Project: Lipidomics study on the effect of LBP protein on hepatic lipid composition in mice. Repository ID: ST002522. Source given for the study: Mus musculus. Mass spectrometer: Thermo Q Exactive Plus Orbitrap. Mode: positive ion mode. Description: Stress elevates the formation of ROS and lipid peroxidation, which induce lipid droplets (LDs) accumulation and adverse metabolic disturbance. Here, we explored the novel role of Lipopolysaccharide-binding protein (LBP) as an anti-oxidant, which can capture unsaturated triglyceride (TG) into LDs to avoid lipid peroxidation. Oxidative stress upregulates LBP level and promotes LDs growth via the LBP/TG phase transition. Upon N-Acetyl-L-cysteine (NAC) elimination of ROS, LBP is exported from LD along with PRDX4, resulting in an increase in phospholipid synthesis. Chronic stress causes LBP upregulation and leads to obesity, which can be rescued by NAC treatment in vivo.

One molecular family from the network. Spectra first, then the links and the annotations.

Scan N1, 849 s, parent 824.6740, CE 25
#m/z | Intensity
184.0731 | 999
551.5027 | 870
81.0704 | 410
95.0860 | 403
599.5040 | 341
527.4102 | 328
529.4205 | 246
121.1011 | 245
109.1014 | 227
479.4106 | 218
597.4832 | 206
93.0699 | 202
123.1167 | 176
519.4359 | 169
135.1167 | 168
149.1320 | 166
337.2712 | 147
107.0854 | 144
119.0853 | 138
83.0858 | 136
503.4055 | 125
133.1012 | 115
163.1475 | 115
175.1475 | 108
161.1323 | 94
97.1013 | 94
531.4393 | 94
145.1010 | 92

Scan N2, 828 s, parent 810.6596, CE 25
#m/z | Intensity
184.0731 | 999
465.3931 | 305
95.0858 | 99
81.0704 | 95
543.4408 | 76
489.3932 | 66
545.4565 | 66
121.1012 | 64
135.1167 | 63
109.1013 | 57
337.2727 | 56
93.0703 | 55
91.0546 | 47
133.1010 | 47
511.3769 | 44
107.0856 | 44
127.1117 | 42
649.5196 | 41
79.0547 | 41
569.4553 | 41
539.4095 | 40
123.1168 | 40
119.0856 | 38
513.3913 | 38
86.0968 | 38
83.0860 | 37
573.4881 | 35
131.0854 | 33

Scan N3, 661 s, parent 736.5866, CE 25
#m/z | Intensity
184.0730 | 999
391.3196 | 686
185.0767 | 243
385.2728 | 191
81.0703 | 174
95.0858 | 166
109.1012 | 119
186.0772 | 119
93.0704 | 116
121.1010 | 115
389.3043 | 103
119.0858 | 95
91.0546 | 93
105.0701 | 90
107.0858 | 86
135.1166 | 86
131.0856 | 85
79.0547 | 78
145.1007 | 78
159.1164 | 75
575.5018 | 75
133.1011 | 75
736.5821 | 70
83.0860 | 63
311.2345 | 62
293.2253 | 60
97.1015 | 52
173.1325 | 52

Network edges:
N2 = N3 +C4H10O (74.0730)
N1 = N2 +CH2 (14.0144)

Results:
N3: Level 3: DG 22:3_22:6 | C47H74O5 | [M+NH4]+.
N2: Main product ions: 465.3931 C29H53O4+, 95.0858 C7H11+, 81.0704 C6H9+. Lipid: TG 48:7 (C51H84O6, [M+NH4]+). Only the total of carbons and double bonds is known.
N1: Level 3: TG 49:7 | C52H86O6 | [M+NH4]+. Only the total of carbons and double bonds is known.
